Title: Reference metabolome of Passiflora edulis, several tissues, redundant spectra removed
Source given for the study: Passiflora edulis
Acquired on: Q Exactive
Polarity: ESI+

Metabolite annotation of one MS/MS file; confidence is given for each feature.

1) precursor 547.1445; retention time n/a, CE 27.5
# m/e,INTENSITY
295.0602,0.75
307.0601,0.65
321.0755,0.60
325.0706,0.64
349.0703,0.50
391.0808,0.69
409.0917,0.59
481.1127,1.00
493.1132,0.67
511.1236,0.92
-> Composition C26H27O13+; not identified further.
Candidates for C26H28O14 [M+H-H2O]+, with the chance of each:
- Schaftoside, O=c1cc(-c2ccc(O)cc2)oc2c(C3OCC(O)C(O)C3O)c(O)c(C3OC(CO)C(O)C(O)C3O)c(O)c12 (0.15)
- Isoschaftoside, O=c1cc(-c2ccc(O)cc2)oc2c(C3OC(CO)C(O)C(O)C3O)c(O)c(C3OCC(O)C(O)C3O)c(O)c12 (0.06)
- Apigenin 6-C-glucoside 8-C-arabinoside, O=c1cc(-c2ccc(O)cc2)oc2c(C3OC(CO)C(O)C3O)c(O)c(C3OC(CO)C(O)C(O)C3O)c(O)c12 (0.04)
- not listed (0.75)
Peak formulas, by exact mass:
- 511.1236 C26H23O11+
- 493.1132 C26H21O10+
- 481.1127 C25H21O10+
- 409.0917 C22H17O8+
- 325.0706 C18H13O6+
- 321.0755 C19H13O5+
- 307.0601 C18H11O5+
- 295.0602 C17H11O5+

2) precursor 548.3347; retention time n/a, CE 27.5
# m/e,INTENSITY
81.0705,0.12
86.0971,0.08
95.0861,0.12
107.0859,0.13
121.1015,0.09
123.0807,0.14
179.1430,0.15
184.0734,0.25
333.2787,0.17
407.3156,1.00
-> Composition C27H51NO8P+; not identified further. Likely class: Glycerophospholipids.
Peak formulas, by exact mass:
- 407.3156 C25H43O4+
- 333.2787 C22H37O2+
- 184.0734 C5H15NO4P+
- 179.1430 C12H19O+
- 123.0807 C8H11O+
- 121.1015 C9H13+
- 107.0859 C8H11+
- 95.0861 C7H11+
- 86.0971 C5H12N+
- 81.0705 C6H9+

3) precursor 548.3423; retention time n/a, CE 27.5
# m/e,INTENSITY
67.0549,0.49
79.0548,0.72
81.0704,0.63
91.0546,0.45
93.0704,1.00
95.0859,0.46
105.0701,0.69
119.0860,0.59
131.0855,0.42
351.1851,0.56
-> Composition C27H50NO10+; not identified further.
Peak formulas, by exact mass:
- 131.0855 C10H11+
- 119.0860 C9H11+
- 105.0701 C8H9+
- 95.0859 C7H11+
- 93.0704 C7H9+
- 91.0546 C7H7+
- 81.0704 C6H9+
- 79.0548 C6H7+
- 67.0549 C5H7+

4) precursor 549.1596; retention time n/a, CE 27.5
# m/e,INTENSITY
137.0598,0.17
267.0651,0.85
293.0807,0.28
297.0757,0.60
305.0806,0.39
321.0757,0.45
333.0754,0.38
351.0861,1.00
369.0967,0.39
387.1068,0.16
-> C26H29O13+; most likely C26H28O13 as [M+H]+. No structure assigned. Likely class: Flavonoids.
Peak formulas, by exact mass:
- 369.0967 C20H17O7+
- 351.0861 C20H15O6+
- 321.0757 C19H13O5+
- 305.0806 C19H13O4+
- 297.0757 C17H13O5+
- 293.0807 C18H13O4+
- 267.0651 C16H11O4+
- 137.0598 C8H9O2+

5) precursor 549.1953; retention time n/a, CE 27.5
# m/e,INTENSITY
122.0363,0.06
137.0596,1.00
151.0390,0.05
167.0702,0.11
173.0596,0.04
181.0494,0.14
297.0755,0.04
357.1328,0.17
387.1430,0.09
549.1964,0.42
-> Composition C27H33O12+; not identified further. Likely class: Lignan glycosides.
Peak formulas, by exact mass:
- 549.1964 C27H33O12+ (precursor)
- 181.0494 C9H9O4+
- 173.0596 C11H9O2+
- 167.0702 C9H11O3+
- 151.0390 C8H7O3+
- 137.0596 C8H9O2+

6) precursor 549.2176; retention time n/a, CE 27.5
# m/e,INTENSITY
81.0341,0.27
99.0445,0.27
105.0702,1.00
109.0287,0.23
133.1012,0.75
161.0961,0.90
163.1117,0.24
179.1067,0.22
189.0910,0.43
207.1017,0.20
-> C24H37O14+; most likely C24H36O14 as [M+H]+. No structure assigned.
Peak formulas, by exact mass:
- 207.1017 C12H15O3+
- 189.0910 C12H13O2+
- 179.1067 C11H15O2+
- 163.1117 C11H15O+
- 161.0961 C11H13O+
- 133.1012 C10H13+
- 109.0287 C6H5O2+
- 105.0702 C8H9+
- 99.0445 C5H7O2+
- 81.0341 C5H5O+

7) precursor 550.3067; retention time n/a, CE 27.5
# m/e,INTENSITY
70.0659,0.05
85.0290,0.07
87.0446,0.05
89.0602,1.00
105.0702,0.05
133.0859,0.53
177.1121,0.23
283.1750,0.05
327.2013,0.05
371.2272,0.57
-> C22H48NO14+; most likely C22H44O14 as [M+NH4]+. No structure assigned.
Candidates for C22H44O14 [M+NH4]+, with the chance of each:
- OCCOCCOCCOCCOCCOCCOCCOCCOC1OC(CO)C(O)C(O)C1O (in silico) (0.20)
- not listed (0.80)
Peak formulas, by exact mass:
- 371.2272 C16H35O9+
- 327.2013 C14H31O8+
- 283.1750 C12H27O7+
- 177.1121 C8H17O4+
- 133.0859 C6H13O3+
- 105.0702 C8H9+
- 89.0602 C4H9O2+
- 87.0446 C4H7O2+
- 85.0290 C4H5O2+

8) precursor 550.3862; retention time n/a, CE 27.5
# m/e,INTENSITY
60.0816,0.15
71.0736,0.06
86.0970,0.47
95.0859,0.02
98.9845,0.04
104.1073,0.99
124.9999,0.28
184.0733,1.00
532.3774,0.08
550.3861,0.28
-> [M+H]+ of LPC 20:1, C28H56NO7P (rule-based lipid annotation).
Peak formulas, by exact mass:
- 550.3861 C28H57NO7P+ (precursor)
- 532.3774 C28H55NO6P+
- 184.0733 C5H15NO4P+
- 124.9999 C2H6O4P+
- 104.1073 C5H14NO+
- 86.0970 C5H12N+
- 60.0816 C3H10N+

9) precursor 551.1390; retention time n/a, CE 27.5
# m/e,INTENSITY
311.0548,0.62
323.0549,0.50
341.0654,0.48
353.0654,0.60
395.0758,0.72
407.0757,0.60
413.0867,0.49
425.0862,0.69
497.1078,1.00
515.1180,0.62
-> C25H27O14+; most likely C25H26O14 as [M+H]+. No structure assigned.
Candidates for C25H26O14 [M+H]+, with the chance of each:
- 6,8-Di-C-arabionopyranosylluteolin, O=c1cc(-c2ccc(O)c(O)c2)oc2c(C3OCC(O)C(O)C3O)c(O)c(C3OCC(O)C(O)C3O)c(O)c12 (0.20)
- not listed (0.80)
Peak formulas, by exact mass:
- 515.1180 C25H23O12+
- 497.1078 C25H21O11+
- 413.0867 C21H17O9+
- 353.0654 C19H13O7+
- 341.0654 C18H13O7+
- 323.0549 C18H11O6+
- 311.0548 C17H11O6+

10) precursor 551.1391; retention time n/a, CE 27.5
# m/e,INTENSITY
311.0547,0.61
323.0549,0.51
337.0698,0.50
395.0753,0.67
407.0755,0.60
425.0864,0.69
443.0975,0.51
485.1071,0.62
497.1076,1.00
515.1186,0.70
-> C25H27O14+; most likely C25H26O14 as [M+H]+. No structure assigned.
Candidates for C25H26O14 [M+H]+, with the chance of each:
- 6,8-Di-C-arabionopyranosylluteolin, O=c1cc(-c2ccc(O)c(O)c2)oc2c(C3OCC(O)C(O)C3O)c(O)c(C3OCC(O)C(O)C3O)c(O)c12 (0.20)
- not listed (0.80)
Peak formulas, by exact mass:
- 515.1186 C25H23O12+
- 497.1076 C25H21O11+
- 443.0975 C22H19O10+
- 425.0864 C22H17O9+
- 323.0549 C18H11O6+
- 311.0547 C17H11O6+

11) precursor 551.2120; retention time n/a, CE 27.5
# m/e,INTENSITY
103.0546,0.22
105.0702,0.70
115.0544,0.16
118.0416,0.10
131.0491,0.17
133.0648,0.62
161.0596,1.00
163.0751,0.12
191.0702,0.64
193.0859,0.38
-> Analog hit: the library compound | COc1ccc(C(OC2OC(CO)C(O)C(O)C2O)C(CO)Oc2ccc(C=CCO)cc2OC)cc1O | [M+H-H2O]+ | delta +30.0106 | +CH2O. 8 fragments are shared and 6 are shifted. That gives C27H35O12+. The formula is firmer than the structure.
Peak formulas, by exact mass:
- 193.0859 C11H13O3+
- 191.0702 C11H11O3+
- 163.0751 C10H11O2+
- 161.0596 C10H9O2+
- 133.0648 C9H9O+
- 131.0491 C9H7O+
- 115.0544 C9H7+
- 105.0702 C8H9+
- 103.0546 C8H7+

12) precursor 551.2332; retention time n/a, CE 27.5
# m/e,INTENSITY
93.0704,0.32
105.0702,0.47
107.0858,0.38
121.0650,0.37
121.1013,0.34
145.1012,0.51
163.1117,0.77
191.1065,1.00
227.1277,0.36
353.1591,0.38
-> C24H39O14+; most likely C24H38O14 as [M+H]+. No structure assigned.
Peak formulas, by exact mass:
- 353.1591 C18H25O7+
- 227.1277 C12H19O4+
- 191.1065 C12H15O2+
- 163.1117 C11H15O+
- 145.1012 C11H13+
- 121.1013 C9H13+
- 121.0650 C8H9O+
- 107.0858 C8H11+
- 105.0702 C8H9+
- 93.0704 C7H9+

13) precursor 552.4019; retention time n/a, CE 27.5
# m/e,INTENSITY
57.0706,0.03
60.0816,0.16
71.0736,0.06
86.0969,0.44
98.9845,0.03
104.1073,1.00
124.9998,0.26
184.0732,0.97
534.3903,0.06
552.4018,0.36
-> Level 3: LPC 20:0 | C28H58NO7P | [M+H]+.
Peak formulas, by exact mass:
- 552.4018 C28H59NO7P+ (precursor)
- 184.0732 C5H15NO4P+
- 124.9998 C2H6O4P+
- 104.1073 C5H14NO+
- 86.0969 C5H12N+
- 60.0816 C3H10N+

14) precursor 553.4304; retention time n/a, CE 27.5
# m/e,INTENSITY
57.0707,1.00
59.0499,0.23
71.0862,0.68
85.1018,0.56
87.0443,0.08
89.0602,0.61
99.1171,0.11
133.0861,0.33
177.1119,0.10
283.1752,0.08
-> Composition C29H61O9+; not identified further.
Peak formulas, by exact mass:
- 283.1752 C12H27O7+
- 177.1119 C8H17O4+
- 133.0861 C6H13O3+
- 99.1171 C7H15+
- 89.0602 C4H9O2+
- 87.0443 C4H7O2+
- 85.1018 C6H13+
- 71.0862 C5H11+
- 59.0499 C3H7O+
- 57.0707 C4H9+

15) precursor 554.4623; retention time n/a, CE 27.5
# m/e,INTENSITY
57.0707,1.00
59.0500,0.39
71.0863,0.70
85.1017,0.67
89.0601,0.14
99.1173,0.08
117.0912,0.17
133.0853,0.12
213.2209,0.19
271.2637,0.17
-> C29H64NO8+; most likely C29H60O8 as [M+NH4]+. No structure assigned.
Candidates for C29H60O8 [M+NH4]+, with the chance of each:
- CCCCCCCCCCCCOCC(C)OCC(C)OCC(C)OCCOCCOCCOCCO (0.24)
- CCCCCCCCCCCCCOCC(C)OCC(C)OCCOCCOCCOCCOCCO (0.08)
- CCCCCCCCCCCCCCOCC(C)OCCOCCOCCOCCOCCOCCO (0.06)
- CCCCCCCCCCCCCCCOCCOCCOCCOCCOCCOCCOCCO (0.06)
- CCCCCCCCCCCOCC(C)OCC(C)OCC(C)OCC(C)OCCOCCOCCO (in silico) (0.04)
- not listed (0.52)
Peak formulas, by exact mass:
- 271.2637 C17H35O2+
- 213.2209 C14H29O+
- 117.0912 C6H13O2+
- 99.1173 C7H15+
- 85.1017 C6H13+
- 71.0863 C5H11+
- 59.0500 C3H7O+
- 57.0707 C4H9+

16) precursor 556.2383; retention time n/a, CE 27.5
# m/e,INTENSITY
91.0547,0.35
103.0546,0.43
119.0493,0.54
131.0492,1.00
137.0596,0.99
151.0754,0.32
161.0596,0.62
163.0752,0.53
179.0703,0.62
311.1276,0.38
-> Composition C26H38NO12+; not identified further.
Peak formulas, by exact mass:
- 179.0703 C10H11O3+
- 163.0752 C10H11O2+
- 161.0596 C10H9O2+
- 151.0754 C9H11O2+
- 137.0596 C8H9O2+
- 131.0492 C9H7O+
- 119.0493 C8H7O+
- 103.0546 C8H7+
- 91.0547 C7H7+

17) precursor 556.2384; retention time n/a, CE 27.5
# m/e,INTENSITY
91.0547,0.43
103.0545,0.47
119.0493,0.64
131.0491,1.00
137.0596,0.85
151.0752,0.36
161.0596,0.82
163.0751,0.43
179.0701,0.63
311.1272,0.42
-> Composition C26H38NO12+; not identified further.
Peak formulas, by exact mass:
- 179.0701 C10H11O3+
- 163.0751 C10H11O2+
- 161.0596 C10H9O2+
- 151.0752 C9H11O2+
- 137.0596 C8H9O2+
- 131.0491 C9H7O+
- 119.0493 C8H7O+
- 103.0545 C8H7+
- 91.0547 C7H7+

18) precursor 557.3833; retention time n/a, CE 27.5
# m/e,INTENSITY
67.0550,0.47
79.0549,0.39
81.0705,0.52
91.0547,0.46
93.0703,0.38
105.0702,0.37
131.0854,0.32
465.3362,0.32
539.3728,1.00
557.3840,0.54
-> Composition C34H53O6+; not identified further.
Peak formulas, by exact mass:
- 557.3840 C34H53O6+ (precursor)
- 539.3728 C34H51O5+
- 465.3362 C31H45O3+
- 131.0854 C10H11+
- 105.0702 C8H9+
- 93.0703 C7H9+
- 91.0547 C7H7+
- 81.0705 C6H9+
- 79.0549 C6H7+
- 67.0550 C5H7+

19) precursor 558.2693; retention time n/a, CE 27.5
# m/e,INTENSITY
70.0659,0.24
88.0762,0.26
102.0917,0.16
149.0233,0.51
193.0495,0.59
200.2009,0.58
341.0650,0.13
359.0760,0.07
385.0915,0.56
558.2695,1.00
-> Level 4: C30H39NO9 | [M+H]+.
Peak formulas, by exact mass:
- 558.2695 C30H40NO9+ (precursor)
- 385.0915 C20H17O8+
- 359.0760 C18H15O8+
- 200.2009 C12H26NO+
- 193.0495 C10H9O4+
- 149.0233 C8H5O3+
- 102.0917 C5H12NO+
- 88.0762 C4H10NO+
- 70.0659 C4H8N+

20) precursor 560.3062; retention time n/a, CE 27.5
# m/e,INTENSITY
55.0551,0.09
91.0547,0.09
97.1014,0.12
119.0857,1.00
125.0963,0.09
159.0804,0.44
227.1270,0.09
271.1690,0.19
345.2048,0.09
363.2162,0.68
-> C27H46NO11+; most likely C27H42O11 as [M+NH4]+. No structure assigned.
Peak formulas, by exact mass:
- 271.1690 C18H23O2+
- 159.0804 C11H11O+
- 125.0963 C8H13O+
- 119.0857 C9H11+
- 97.1014 C7H13+
- 91.0547 C7H7+
- 55.0551 C4H7+

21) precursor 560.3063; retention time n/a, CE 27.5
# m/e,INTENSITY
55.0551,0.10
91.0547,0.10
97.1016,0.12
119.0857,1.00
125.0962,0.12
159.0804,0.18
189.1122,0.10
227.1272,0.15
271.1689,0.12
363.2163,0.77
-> C27H46NO11+; most likely C27H42O11 as [M+NH4]+. No structure assigned.
Peak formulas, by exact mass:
- 363.2163 C21H31O5+
- 271.1689 C18H23O2+
- 189.1122 C9H17O4+
- 159.0804 C11H11O+
- 125.0962 C8H13O+
- 119.0857 C9H11+
- 97.1016 C7H13+
- 91.0547 C7H7+
- 55.0551 C4H7+

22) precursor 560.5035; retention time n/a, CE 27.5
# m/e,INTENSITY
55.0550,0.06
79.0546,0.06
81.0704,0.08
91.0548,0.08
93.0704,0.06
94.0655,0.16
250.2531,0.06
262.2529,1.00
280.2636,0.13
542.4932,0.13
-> C36H66NO3+; most likely C36H65NO3 as [M+H]+. No structure assigned.
Peak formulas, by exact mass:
- 542.4932 C36H64NO2+
- 280.2636 C18H34NO+
- 262.2529 C18H32N+
- 250.2531 C17H32N+
- 94.0655 C6H8N+
- 93.0704 C7H9+
- 91.0548 C7H7+
- 81.0704 C6H9+
- 79.0546 C6H7+
- 55.0550 C4H7+

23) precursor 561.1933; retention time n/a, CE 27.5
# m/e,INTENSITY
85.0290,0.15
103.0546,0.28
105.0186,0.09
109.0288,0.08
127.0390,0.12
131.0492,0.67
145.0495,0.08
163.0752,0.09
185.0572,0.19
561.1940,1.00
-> C26H34NaO12+; most likely C26H34O12 as [M+Na]+. No structure assigned.
Peak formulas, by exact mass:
- 561.1940 C26H34NaO12+ (precursor)
- 185.0572 C10H10NaO2+
- 163.0752 C10H11O2+
- 145.0495 C6H9O4+
- 131.0492 C9H7O+
- 127.0390 C6H7O3+
- 109.0288 C6H5O2+
- 105.0186 C3H5O4+
- 103.0546 C8H7+
- 85.0290 C4H5O2+

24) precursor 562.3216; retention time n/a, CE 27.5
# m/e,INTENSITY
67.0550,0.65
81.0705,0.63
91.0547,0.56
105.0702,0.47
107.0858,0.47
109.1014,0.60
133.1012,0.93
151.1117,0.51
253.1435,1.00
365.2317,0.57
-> C27H48NO11+; most likely C27H44O11 as [M+NH4]+. No structure assigned.
Peak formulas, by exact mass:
- 253.1435 C14H21O4+
- 151.1117 C10H15O+
- 133.1012 C10H13+
- 109.1014 C8H13+
- 107.0858 C8H11+
- 105.0702 C8H9+
- 91.0547 C7H7+
- 81.0705 C6H9+
- 67.0550 C5H7+

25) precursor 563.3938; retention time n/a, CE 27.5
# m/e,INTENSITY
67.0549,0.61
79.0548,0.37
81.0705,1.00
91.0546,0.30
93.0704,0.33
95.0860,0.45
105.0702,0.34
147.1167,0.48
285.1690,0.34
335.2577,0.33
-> Composition C33H55O7+; not identified further.
Peak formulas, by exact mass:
- 147.1167 C11H15+
- 105.0702 C8H9+
- 95.0860 C7H11+
- 93.0704 C7H9+
- 91.0546 C7H7+
- 81.0705 C6H9+
- 79.0548 C6H7+
- 67.0549 C5H7+

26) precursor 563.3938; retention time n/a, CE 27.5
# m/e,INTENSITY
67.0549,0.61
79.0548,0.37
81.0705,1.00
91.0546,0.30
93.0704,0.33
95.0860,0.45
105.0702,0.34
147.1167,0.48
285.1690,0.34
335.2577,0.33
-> Composition C33H55O7+; not identified further.
Peak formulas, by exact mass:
- 147.1167 C11H15+
- 105.0702 C8H9+
- 95.0860 C7H11+
- 93.0704 C7H9+
- 91.0546 C7H7+
- 81.0705 C6H9+
- 79.0548 C6H7+
- 67.0549 C5H7+

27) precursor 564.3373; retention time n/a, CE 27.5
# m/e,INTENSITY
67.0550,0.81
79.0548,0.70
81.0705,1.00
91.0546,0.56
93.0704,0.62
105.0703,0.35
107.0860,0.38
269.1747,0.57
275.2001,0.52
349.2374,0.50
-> C27H50NO11+; most likely C27H46O11 as [M+NH4]+. No structure assigned.
Peak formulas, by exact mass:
- 275.2001 C18H27O2+
- 269.1747 C15H25O4+
- 107.0860 C8H11+
- 105.0703 C8H9+
- 93.0704 C7H9+
- 91.0546 C7H7+
- 81.0705 C6H9+
- 79.0548 C6H7+
- 67.0550 C5H7+

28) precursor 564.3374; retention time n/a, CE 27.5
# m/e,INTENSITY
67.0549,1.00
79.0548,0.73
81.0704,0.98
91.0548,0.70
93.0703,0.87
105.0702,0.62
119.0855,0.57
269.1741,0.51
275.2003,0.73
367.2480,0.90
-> C27H50NO11+; most likely C27H46O11 as [M+NH4]+. No structure assigned.
Peak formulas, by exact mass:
- 367.2480 C21H35O5+
- 275.2003 C18H27O2+
- 119.0855 C9H11+
- 105.0702 C8H9+
- 93.0703 C7H9+
- 91.0548 C7H7+
- 81.0704 C6H9+
- 79.0548 C6H7+
- 67.0549 C5H7+

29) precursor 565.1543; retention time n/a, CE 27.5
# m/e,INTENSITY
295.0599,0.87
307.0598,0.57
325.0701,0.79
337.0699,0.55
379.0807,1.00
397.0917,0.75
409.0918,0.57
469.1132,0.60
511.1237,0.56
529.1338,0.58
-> [M+H]+ of Isoschaftoside (C26H28O14); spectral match. O=c1cc(-c2ccc(O)cc2)oc2c(C3OC(CO)C(O)C(O)C3O)c(O)c(C3OCC(O)C(O)C3O)c(O)c12 Ambiguous: Schaftoside (O=c1cc(-c2ccc(O)cc2)oc2c(C3OCC(O)C(O)C3O)c(O)c(C3OC(CO)C(O)C(O)C3O)c(O)c12) fits too.
Peak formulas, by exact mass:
- 529.1338 C26H25O12+
- 511.1237 C26H23O11+
- 469.1132 C24H21O10+
- 397.0917 C21H17O8+
- 307.0598 C18H11O5+
- 295.0599 C17H11O5+

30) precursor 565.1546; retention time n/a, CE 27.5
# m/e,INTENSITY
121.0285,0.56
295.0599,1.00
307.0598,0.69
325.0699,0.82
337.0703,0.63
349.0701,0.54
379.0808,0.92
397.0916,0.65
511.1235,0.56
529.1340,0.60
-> [M+H]+ of C26H28O14: Isoschaftoside, O=c1cc(-c2ccc(O)cc2)oc2c(C3OC(CO)C(O)C(O)C3O)c(O)c(C3OCC(O)C(O)C3O)c(O)c12, or an isomer much like it. Likely class: Flavonoids.
Candidates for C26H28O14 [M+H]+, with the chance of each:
- Isoschaftoside, O=c1cc(-c2ccc(O)cc2)oc2c(C3OC(CO)C(O)C(O)C3O)c(O)c(C3OCC(O)C(O)C3O)c(O)c12 (0.18)
- Schaftoside, O=c1cc(-c2ccc(O)cc2)oc2c(C3OCC(O)C(O)C3O)c(O)c(C3OC(CO)C(O)C(O)C3O)c(O)c12 (0.15)
- not listed (0.67)
Peak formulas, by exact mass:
- 529.1340 C26H25O12+
- 511.1235 C26H23O11+
- 397.0916 C21H17O8+
- 307.0598 C18H11O5+
- 295.0599 C17H11O5+
- 121.0285 C7H5O2+
